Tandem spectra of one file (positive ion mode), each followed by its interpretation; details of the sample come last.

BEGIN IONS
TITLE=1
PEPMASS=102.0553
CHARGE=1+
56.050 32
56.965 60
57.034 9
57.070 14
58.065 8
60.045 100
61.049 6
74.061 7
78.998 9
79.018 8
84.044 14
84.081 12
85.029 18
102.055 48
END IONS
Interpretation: Composition C4H8NO2+; not identified further. (p = 0.99). Eluted at 0.3 min.
Fragment ions: m/z 56.050 C3H6N+; m/z 57.034 C3H5O+; m/z 58.065 C3H8N+; m/z 60.045 C2H6NO+; m/z 74.061 C3H8NO+; m/z 84.044 C4H6NO+; m/z 85.029 C4H5O2+; m/z 102.055 precursor

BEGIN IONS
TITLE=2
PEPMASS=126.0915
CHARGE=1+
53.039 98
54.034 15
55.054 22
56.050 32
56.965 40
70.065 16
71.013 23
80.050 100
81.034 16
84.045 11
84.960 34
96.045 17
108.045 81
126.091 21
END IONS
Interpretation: Composition C7H12NO+; not identified further. (p = 0.95). Eluted at 0.5 min.
Fragment ions: m/z 53.039 C4H5+; m/z 54.034 C3H4N+; m/z 55.054 C4H7+; m/z 56.050 C3H6N+; m/z 70.065 C4H8N+; m/z 80.050 C5H6N+; m/z 81.034 C5H5O+; m/z 84.045 C4H6NO+; m/z 96.045 C5H6NO+; m/z 126.091 precursor

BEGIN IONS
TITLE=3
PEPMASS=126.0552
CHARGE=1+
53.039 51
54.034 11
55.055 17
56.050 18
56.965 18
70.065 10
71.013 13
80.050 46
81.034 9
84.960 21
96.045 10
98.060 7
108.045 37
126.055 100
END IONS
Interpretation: C6H8NO2+; most likely C6H7NO2 as [M+H]+. No structure assigned. (p = 0.75). Eluted at 0.1 min.
Possible structures for C6H7NO2 [M+H]+ (probability): 2-methyl-4H-1,4-oxazepin-5-one, CC1=CNC(=O)C=CO1 (5%); 5-hydroxy-2-methyl-3H-pyridin-4-one, CC1=NC=C(O)C(=O)C1 (4%); 5-hydroxy-6-methyl-3H-pyridin-4-one, CC1=C(O)C(=O)CC=N1 (3%); something else (88%)
Fragment ions: m/z 53.039 C4H5+; m/z 54.034 C3H4N+; m/z 55.055 C4H7+; m/z 56.050 C3H6N+; m/z 70.065 C4H8N+; m/z 71.013 C3H3O2+; m/z 80.050 C5H6N+; m/z 81.034 C5H5O+; m/z 96.045 C5H6NO+; m/z 98.060 C5H8NO+; m/z 108.045 C6H6NO+; m/z 126.055 precursor

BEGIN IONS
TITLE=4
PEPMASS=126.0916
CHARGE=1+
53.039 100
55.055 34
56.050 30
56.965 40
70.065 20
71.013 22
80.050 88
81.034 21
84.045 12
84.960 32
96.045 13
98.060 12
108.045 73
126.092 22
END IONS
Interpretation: Composition C7H12NO+; not identified further. (p = 0.95). Eluted at 0.3 min.
Fragment ions: m/z 53.039 C4H5+; m/z 55.055 C4H7+; m/z 56.050 C3H6N+; m/z 70.065 C4H8N+; m/z 80.050 C5H6N+; m/z 81.034 C5H5O+; m/z 84.045 C4H6NO+; m/z 96.045 C5H6NO+; m/z 98.060 C5H8NO+; m/z 126.092 precursor

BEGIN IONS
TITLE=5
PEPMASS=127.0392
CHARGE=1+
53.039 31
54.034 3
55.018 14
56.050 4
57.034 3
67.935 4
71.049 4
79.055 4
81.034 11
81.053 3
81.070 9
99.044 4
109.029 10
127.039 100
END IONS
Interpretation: Composition C6H7O3+; not identified further. Likely class: Pyrans. (p = 1.00). Eluted at 0.0 min.
Fragment ions: m/z 53.039 C4H5+; m/z 55.018 C3H3O+; m/z 57.034 C3H5O+; m/z 71.049 C4H7O+; m/z 81.034 C5H5O+; m/z 99.044 C5H7O2+; m/z 109.029 C6H5O2+; m/z 127.039 precursor

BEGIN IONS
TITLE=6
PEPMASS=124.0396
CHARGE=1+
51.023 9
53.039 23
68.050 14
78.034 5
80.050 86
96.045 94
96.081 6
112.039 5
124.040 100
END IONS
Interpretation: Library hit: nicotinic acid; C6H5NO2; [M+H]+; n1cccc(C(=O)O)c1. Could also be Isonicotinic acid (O=C(O)c1ccncc1). Compound class: Organoheterocyclic compounds / Pyridines and derivatives. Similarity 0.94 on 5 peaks. Eluted at 0.2 min.
Fragment ions: m/z 53.039 C4H5+; m/z 68.050 C4H6N+; m/z 78.034 C5H4N+; m/z 80.050 C5H6N+; m/z 96.045 C5H6NO+; m/z 124.040 precursor

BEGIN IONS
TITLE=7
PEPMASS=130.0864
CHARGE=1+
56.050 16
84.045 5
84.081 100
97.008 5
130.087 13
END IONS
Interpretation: Composition C6H12NO2+; not identified further. (p = 1.00). Eluted at 0.1 min.
Fragment ions: m/z 56.050 C3H6N+; m/z 84.045 C4H6NO+; m/z 84.081 C5H10N+; m/z 130.087 precursor

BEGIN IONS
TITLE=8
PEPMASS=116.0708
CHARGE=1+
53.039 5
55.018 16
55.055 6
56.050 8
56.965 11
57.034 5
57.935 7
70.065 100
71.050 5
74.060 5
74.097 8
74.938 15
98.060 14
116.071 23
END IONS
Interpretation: C5H10NO2+; most likely C5H9NO2 as [M+H]+. No structure assigned. (p = 0.88). Eluted at 0.5 min.
Possible structures for C5H9NO2 [M+H]+ (probability): Proline, O=C(O)C1CCCN1 (23%); 4-iminopentanoic acid, CC(=N)CCC(=O)O (6%); something else (71%)
Fragment ions: m/z 53.039 C4H5+; m/z 55.018 C3H3O+; m/z 55.055 C4H7+; m/z 56.050 C3H6N+; m/z 57.034 C3H5O+; m/z 70.065 C4H8N+; m/z 71.050 C4H7O+; m/z 74.060 C3H8NO+; m/z 98.060 C5H8NO+; m/z 116.071 precursor

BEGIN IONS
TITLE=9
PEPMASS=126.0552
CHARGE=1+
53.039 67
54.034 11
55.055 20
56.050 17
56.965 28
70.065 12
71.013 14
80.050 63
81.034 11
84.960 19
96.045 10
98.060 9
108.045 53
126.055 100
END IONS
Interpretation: C6H8NO2+; most likely C6H7NO2 as [M+H]+. No structure assigned. (p = 0.75). Eluted at 0.0 min.
Possible structures for C6H7NO2 [M+H]+ (probability): 2-methyl-4H-1,4-oxazepin-5-one, CC1=CNC(=O)C=CO1 (5%); 5-hydroxy-2-methyl-3H-pyridin-4-one, CC1=NC=C(O)C(=O)C1 (4%); 5-hydroxy-6-methyl-3H-pyridin-4-one, CC1=C(O)C(=O)CC=N1 (3%); something else (88%)
Fragment ions: m/z 53.039 C4H5+; m/z 54.034 C3H4N+; m/z 55.055 C4H7+; m/z 56.050 C3H6N+; m/z 70.065 C4H8N+; m/z 71.013 C3H3O2+; m/z 80.050 C5H6N+; m/z 81.034 C5H5O+; m/z 96.045 C5H6NO+; m/z 98.060 C5H8NO+; m/z 108.045 C6H6NO+; m/z 126.055 precursor

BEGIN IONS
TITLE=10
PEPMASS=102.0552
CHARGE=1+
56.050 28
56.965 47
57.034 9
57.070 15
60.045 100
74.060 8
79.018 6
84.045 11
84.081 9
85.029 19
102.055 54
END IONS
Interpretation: Composition C4H8NO2+; not identified further. (p = 0.99). Eluted at 0.1 min.
Fragment ions: m/z 56.050 C3H6N+; m/z 57.034 C3H5O+; m/z 60.045 C2H6NO+; m/z 74.060 C3H8NO+; m/z 84.045 C4H6NO+; m/z 85.029 C4H5O2+; m/z 102.055 precursor

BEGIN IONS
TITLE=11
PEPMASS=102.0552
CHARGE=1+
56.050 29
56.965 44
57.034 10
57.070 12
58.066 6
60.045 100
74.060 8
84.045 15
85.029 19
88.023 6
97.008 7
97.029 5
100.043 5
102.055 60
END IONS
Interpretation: Composition C4H8NO2+; not identified further. (p = 0.99). Eluted at 0.5 min.
Fragment ions: m/z 56.050 C3H6N+; m/z 57.034 C3H5O+; m/z 58.066 C3H8N+; m/z 60.045 C2H6NO+; m/z 74.060 C3H8NO+; m/z 84.045 C4H6NO+; m/z 85.029 C4H5O2+; m/z 102.055 precursor

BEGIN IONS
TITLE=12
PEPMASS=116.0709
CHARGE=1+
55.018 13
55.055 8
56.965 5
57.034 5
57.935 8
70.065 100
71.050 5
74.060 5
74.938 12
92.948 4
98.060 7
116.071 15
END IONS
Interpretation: C5H10NO2+; most likely C5H9NO2 as [M+H]+. No structure assigned. (p = 0.90). Eluted at 0.3 min.
Possible structures for C5H9NO2 [M+H]+ (probability): Proline, O=C(O)C1CCCN1 (23%); 4-iminopentanoic acid, CC(=N)CCC(=O)O (6%); something else (71%)
Fragment ions: m/z 55.018 C3H3O+; m/z 55.055 C4H7+; m/z 57.034 C3H5O+; m/z 70.065 C4H8N+; m/z 71.050 C4H7O+; m/z 74.060 C3H8NO+; m/z 98.060 C5H8NO+; m/z 116.071 precursor

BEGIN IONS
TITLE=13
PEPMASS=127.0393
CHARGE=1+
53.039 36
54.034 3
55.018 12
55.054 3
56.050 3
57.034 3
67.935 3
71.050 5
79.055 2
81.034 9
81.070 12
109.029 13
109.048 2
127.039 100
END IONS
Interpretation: Level 3: C6H6O3 | [M+H]+ | Maltol or isomer | o1ccc(=O)c(O)c1C. Compound class: Organoheterocyclic compounds > Pyrans. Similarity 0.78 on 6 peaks. Eluted at 0.2 min.
Fragment ions: m/z 53.039 C4H5+; m/z 55.018 C3H3O+; m/z 81.034 C5H5O+; m/z 109.029 C6H5O2+; m/z 127.039 precursor

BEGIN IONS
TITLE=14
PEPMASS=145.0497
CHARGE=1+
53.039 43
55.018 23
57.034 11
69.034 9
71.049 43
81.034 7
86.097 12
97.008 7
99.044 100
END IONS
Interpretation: C6H9O4+ fits the precursor and fragments; [M+H]+ of C6H8O4. Structure not assigned. Eluted at 0.1 min.
Fragment ions: m/z 53.039 C4H5+; m/z 55.018 C3H3O+; m/z 57.034 C3H5O+; m/z 69.034 C4H5O+; m/z 71.049 C4H7O+; m/z 81.034 C5H5O+; m/z 99.044 C5H7O2+

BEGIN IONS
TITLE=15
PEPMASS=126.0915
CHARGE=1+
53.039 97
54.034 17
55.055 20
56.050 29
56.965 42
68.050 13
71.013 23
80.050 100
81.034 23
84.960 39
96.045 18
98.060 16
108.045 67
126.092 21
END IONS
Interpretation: Composition C7H12NO+; not identified further. (p = 0.95). Eluted at 0.4 min.
Fragment ions: m/z 53.039 C4H5+; m/z 54.034 C3H4N+; m/z 55.055 C4H7+; m/z 56.050 C3H6N+; m/z 68.050 C4H6N+; m/z 80.050 C5H6N+; m/z 81.034 C5H5O+; m/z 96.045 C5H6NO+; m/z 98.060 C5H8NO+; m/z 126.092 precursor

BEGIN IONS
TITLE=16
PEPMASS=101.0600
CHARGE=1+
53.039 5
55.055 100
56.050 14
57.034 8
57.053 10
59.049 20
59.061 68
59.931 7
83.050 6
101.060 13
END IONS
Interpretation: C5H9O2+; most likely C5H8O2 as [M+H]+. No structure assigned. (p = 0.95). Eluted at 0.2 min.
Possible structures for C5H8O2 [M+H]+ (probability): 5-valerolactone, O=C1CCCCO1 (21%); Gamma-Valerolactone, CC1CCC(=O)O1 (5%); something else (74%)
Fragment ions: m/z 53.039 C4H5+; m/z 55.055 C4H7+; m/z 57.034 C3H5O+; m/z 59.049 C3H7O+; m/z 83.050 C5H7O+; m/z 101.060 precursor

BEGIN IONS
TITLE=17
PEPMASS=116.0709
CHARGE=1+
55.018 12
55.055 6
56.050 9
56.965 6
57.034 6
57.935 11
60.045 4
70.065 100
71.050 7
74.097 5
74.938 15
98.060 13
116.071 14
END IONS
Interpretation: C5H10NO2+; most likely C5H9NO2 as [M+H]+. No structure assigned. (p = 0.89). Eluted at 0.4 min.
Possible structures for C5H9NO2 [M+H]+ (probability): Proline, O=C(O)C1CCCN1 (23%); 4-iminopentanoic acid, CC(=N)CCC(=O)O (6%); something else (71%)
Fragment ions: m/z 55.018 C3H3O+; m/z 55.055 C4H7+; m/z 56.050 C3H6N+; m/z 57.034 C3H5O+; m/z 60.045 C2H6NO+; m/z 70.065 C4H8N+; m/z 71.050 C4H7O+; m/z 98.060 C5H8NO+; m/z 116.071 precursor

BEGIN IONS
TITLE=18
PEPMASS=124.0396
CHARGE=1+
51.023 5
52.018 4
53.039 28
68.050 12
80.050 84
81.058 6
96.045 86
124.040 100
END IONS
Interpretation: Composition C6H6NO2+; not identified further. Likely class: Pyridines and derivatives. (p = 1.00). Eluted at 0.4 min.
Fragment ions: m/z 51.023 C4H3+; m/z 52.018 C3H2N+; m/z 53.039 C4H5+; m/z 68.050 C4H6N+; m/z 80.050 C5H6N+; m/z 96.045 C5H6NO+; m/z 124.040 precursor

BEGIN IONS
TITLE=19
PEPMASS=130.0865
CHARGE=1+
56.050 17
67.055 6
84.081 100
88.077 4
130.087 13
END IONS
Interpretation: C6H12NO2+; most likely C6H11NO2 as [M+H]+. No structure assigned. Likely class: Carboxylic acids and derivatives. (p = 0.97). Eluted at 0.2 min.
Possible structures for C6H11NO2 [M+H]+ (probability): Pipecolic acid, O=C(O)C1CCCCN1 (18%); cycloleucine, NC1(C(=O)O)CCCC1 (4%); N-Methyl-L-proline, CN1CCCC1C(=O)O (4%); something else (74%)
Fragment ions: m/z 56.050 C3H6N+; m/z 67.055 C5H7+; m/z 84.081 C5H10N+; m/z 88.077 C4H10NO+; m/z 130.087 precursor

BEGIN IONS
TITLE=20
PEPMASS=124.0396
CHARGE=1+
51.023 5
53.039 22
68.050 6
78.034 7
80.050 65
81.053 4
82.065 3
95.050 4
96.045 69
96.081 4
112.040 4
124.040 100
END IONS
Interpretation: [M+H]+, C6H5NO2, O=C(O)c1cccnc1, nicotinic acid [level 2] Could also be Isonicotinic acid (O=C(O)c1ccncc1). Compound class: Organoheterocyclic compounds > Pyridines and derivatives. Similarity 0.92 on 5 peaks. Eluted at 0.5 min.
Fragment ions: m/z 53.039 C4H5+; m/z 68.050 C4H6N+; m/z 78.034 C5H4N+; m/z 80.050 C5H6N+; m/z 96.045 C5H6NO+; m/z 124.040 precursor

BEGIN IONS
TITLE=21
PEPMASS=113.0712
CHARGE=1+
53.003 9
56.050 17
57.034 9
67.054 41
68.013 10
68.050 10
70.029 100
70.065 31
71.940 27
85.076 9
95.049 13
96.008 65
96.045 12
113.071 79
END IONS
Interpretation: Composition C5H9N2O+; not identified further. (p = 0.99). Eluted at 0.1 min.
Possible structures for C5H8N2O [M+H]+ (probability): 4,5-dimethyl-1,5-dihydroimidazol-2-one, CC1=NC(=O)NC1C (6%); 1-ethenylimidazolidin-2-one, C=CN1CCNC1=O (6%); 2-methyl-2,3-dihydro-1H-pyrimidin-4-one, CC1NC=CC(=O)N1 (4%); something else (84%)
Fragment ions: m/z 53.003 C3HO+; m/z 56.050 C3H6N+; m/z 57.034 C3H5O+; m/z 68.013 C3H2NO+; m/z 68.050 C4H6N+; m/z 70.029 C3H4NO+; m/z 70.065 C4H8N+; m/z 85.076 C4H9N2+; m/z 96.045 C5H6NO+; m/z 113.071 precursor

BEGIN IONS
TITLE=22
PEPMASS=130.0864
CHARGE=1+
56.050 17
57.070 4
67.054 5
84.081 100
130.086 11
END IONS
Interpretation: C6H12NO2+; most likely C6H11NO2 as [M+H]+. No structure assigned. Likely class: Carboxylic acids and derivatives. (p = 0.96). Eluted at 0.0 min.
Possible structures for C6H11NO2 [M+H]+ (probability): Pipecolic acid, O=C(O)C1CCCCN1 (18%); cycloleucine, NC1(C(=O)O)CCCC1 (4%); N-Methyl-L-proline, CN1CCCC1C(=O)O (4%); something else (74%)
Fragment ions: m/z 56.050 C3H6N+; m/z 57.070 C4H9+; m/z 67.054 C5H7+; m/z 84.081 C5H10N+; m/z 130.086 precursor

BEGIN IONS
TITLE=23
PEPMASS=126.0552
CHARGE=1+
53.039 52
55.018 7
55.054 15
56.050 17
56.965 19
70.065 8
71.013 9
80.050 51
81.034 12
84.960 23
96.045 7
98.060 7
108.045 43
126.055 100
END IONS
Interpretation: C6H8NO2+; most likely C6H7NO2 as [M+H]+. No structure assigned. (p = 0.75). Eluted at 0.4 min.
Possible structures for C6H7NO2 [M+H]+ (probability): 2-methyl-4H-1,4-oxazepin-5-one, CC1=CNC(=O)C=CO1 (5%); 5-hydroxy-2-methyl-3H-pyridin-4-one, CC1=NC=C(O)C(=O)C1 (4%); 5-hydroxy-6-methyl-3H-pyridin-4-one, CC1=C(O)C(=O)CC=N1 (3%); something else (88%)
Fragment ions: m/z 53.039 C4H5+; m/z 55.018 C3H3O+; m/z 55.054 C4H7+; m/z 56.050 C3H6N+; m/z 70.065 C4H8N+; m/z 71.013 C3H3O2+; m/z 80.050 C5H6N+; m/z 81.034 C5H5O+; m/z 96.045 C5H6NO+; m/z 98.060 C5H8NO+; m/z 108.045 C6H6NO+; m/z 126.055 precursor

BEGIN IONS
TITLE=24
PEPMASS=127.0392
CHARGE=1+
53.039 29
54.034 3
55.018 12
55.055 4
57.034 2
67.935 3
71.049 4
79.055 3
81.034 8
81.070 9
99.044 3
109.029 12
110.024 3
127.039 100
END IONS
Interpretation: Composition C6H7O3+; not identified further. Likely class: Pyrans. (p = 1.00). Eluted at 0.5 min.
Fragment ions: m/z 53.039 C4H5+; m/z 55.018 C3H3O+; m/z 55.055 C4H7+; m/z 57.034 C3H5O+; m/z 71.049 C4H7O+; m/z 81.034 C5H5O+; m/z 99.044 C5H7O2+; m/z 109.029 C6H5O2+; m/z 127.039 precursor

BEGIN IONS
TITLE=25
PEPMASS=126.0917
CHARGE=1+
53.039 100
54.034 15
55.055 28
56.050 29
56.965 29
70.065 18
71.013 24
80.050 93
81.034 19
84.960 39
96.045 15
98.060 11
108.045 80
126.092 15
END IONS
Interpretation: Composition C7H12NO+; not identified further. (p = 0.95). Eluted at 0.2 min.
Fragment ions: m/z 53.039 C4H5+; m/z 54.034 C3H4N+; m/z 55.055 C4H7+; m/z 56.050 C3H6N+; m/z 70.065 C4H8N+; m/z 80.050 C5H6N+; m/z 81.034 C5H5O+; m/z 96.045 C5H6NO+; m/z 98.060 C5H8NO+; m/z 126.092 precursor

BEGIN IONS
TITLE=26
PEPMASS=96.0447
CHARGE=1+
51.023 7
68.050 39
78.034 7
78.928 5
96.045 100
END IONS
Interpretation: Composition C5H6NO+; not identified further. May be an in-source fragment. (p = 1.00). Eluted at 0.2 min.
Fragment ions: m/z 51.023 C4H3+; m/z 68.050 C4H6N+; m/z 78.034 C5H4N+; m/z 96.045 precursor

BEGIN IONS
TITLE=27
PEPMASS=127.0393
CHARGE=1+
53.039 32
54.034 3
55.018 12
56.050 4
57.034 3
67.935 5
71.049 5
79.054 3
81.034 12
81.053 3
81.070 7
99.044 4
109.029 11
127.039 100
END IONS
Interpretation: Composition C6H7O3+; not identified further. Likely class: Pyrans. (p = 1.00). Eluted at 0.4 min.
Fragment ions: m/z 53.039 C4H5+; m/z 55.018 C3H3O+; m/z 57.034 C3H5O+; m/z 71.049 C4H7O+; m/z 81.034 C5H5O+; m/z 99.044 C5H7O2+; m/z 109.029 C6H5O2+; m/z 127.039 precursor

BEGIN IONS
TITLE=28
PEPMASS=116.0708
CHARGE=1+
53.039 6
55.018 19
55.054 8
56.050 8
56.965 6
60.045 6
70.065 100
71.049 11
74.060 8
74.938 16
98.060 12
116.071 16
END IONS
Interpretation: Level 3: related to the [M+H]+ ion of 5-aminolevulinic acid, NCC(=O)CCC(=O)O, with -O (-15.9949 Da). Ion C5H10NO2+, neutral C5H9NO2. The link is tentative. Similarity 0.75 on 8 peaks. Eluted at 0.2 min.
Fragment ions: m/z 53.039 C4H5+; m/z 55.018 C3H3O+; m/z 55.054 C4H7+; m/z 56.050 C3H6N+; m/z 60.045 C2H6NO+; m/z 70.065 C4H8N+; m/z 71.049 C4H7O+; m/z 98.060 C5H8NO+; m/z 116.071 precursor

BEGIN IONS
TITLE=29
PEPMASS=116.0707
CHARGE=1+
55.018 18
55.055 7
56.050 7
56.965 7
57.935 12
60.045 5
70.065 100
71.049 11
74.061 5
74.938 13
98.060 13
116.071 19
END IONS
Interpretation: C5H10NO2+; most likely C5H9NO2 as [M+H]+. No structure assigned. (p = 0.89). Eluted at 0.0 min.
Possible structures for C5H9NO2 [M+H]+ (probability): Proline, O=C(O)C1CCCN1 (23%); 4-iminopentanoic acid, CC(=N)CCC(=O)O (6%); something else (71%)
Fragment ions: m/z 55.018 C3H3O+; m/z 55.055 C4H7+; m/z 56.050 C3H6N+; m/z 60.045 C2H6NO+; m/z 70.065 C4H8N+; m/z 71.049 C4H7O+; m/z 74.061 C3H8NO+; m/z 98.060 C5H8NO+; m/z 116.071 precursor

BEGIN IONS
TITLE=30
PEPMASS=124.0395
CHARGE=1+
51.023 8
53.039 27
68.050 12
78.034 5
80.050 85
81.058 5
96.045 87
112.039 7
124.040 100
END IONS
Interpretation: Neutral formula C6H5NO2 ([M+H]+); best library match nicotinic acid, SMILES OC(=O)c1cccnc1. Ambiguous: Isonicotinic acid (O=C(O)c1ccncc1) fits too. Belongs to Pyridines and derivatives. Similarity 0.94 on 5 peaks. Eluted at 0.1 min.
Fragment ions: m/z 53.039 C4H5+; m/z 68.050 C4H6N+; m/z 78.034 C5H4N+; m/z 80.050 C5H6N+; m/z 96.045 C5H6NO+; m/z 124.040 precursor

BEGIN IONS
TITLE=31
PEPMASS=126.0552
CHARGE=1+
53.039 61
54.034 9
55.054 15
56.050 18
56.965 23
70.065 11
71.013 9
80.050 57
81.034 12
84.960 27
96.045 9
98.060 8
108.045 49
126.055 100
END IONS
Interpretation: C6H8NO2+; most likely C6H7NO2 as [M+H]+. No structure assigned. (p = 0.75). Eluted at 0.2 min.
Possible structures for C6H7NO2 [M+H]+ (probability): 2-methyl-4H-1,4-oxazepin-5-one, CC1=CNC(=O)C=CO1 (5%); 5-hydroxy-2-methyl-3H-pyridin-4-one, CC1=NC=C(O)C(=O)C1 (4%); 5-hydroxy-6-methyl-3H-pyridin-4-one, CC1=C(O)C(=O)CC=N1 (3%); something else (88%)
Fragment ions: m/z 53.039 C4H5+; m/z 54.034 C3H4N+; m/z 55.054 C4H7+; m/z 56.050 C3H6N+; m/z 70.065 C4H8N+; m/z 71.013 C3H3O2+; m/z 80.050 C5H6N+; m/z 81.034 C5H5O+; m/z 96.045 C5H6NO+; m/z 98.060 C5H8NO+; m/z 108.045 C6H6NO+; m/z 126.055 precursor

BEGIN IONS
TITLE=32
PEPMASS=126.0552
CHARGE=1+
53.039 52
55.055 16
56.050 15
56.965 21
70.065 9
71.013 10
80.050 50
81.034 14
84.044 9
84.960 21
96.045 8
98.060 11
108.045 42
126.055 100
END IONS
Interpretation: C6H8NO2+; most likely C6H7NO2 as [M+H]+. No structure assigned. (p = 0.75). Eluted at 0.5 min.
Possible structures for C6H7NO2 [M+H]+ (probability): 2-methyl-4H-1,4-oxazepin-5-one, CC1=CNC(=O)C=CO1 (5%); 5-hydroxy-2-methyl-3H-pyridin-4-one, CC1=NC=C(O)C(=O)C1 (4%); 5-hydroxy-6-methyl-3H-pyridin-4-one, CC1=C(O)C(=O)CC=N1 (3%); something else (88%)
Fragment ions: m/z 53.039 C4H5+; m/z 55.055 C4H7+; m/z 56.050 C3H6N+; m/z 70.065 C4H8N+; m/z 71.013 C3H3O2+; m/z 80.050 C5H6N+; m/z 81.034 C5H5O+; m/z 84.044 C4H6NO+; m/z 96.045 C5H6NO+; m/z 98.060 C5H8NO+; m/z 108.045 C6H6NO+; m/z 126.055 precursor

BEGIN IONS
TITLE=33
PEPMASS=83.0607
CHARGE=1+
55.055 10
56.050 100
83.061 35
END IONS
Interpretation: C4H7N2+; most likely C4H6N2 as [M+H]+. No structure assigned. Likely class: Azoles. (p = 0.90). Eluted at 0.5 min.
Possible structures for C4H6N2 [M+H]+ (probability): Fomepizole, Cc1cn[nH]c1 (41%); 1-Methylimidazole, Cn1ccnc1 (6%); 4-methylimidazole, Cc1cnc[nH]1 (5%); something else (48%)
Fragment ions: m/z 56.050 C3H6N+; m/z 83.061 precursor

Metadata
Mass spectrometer: Orbitrap Fusion Lumos
Preparation in this study: Orbitrap Fusion Lumos LC-MS/MS of authentic standards for comparison with mushroom extract.
Study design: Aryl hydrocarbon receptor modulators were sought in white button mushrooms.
This injection: run type: standard; material: 6-methylisoquinoline
Study: Isolation and Identification of Aryl Hydrocarbon Receptor Modulators in White Button Mushrooms (Agaricus bisporus)
MassIVE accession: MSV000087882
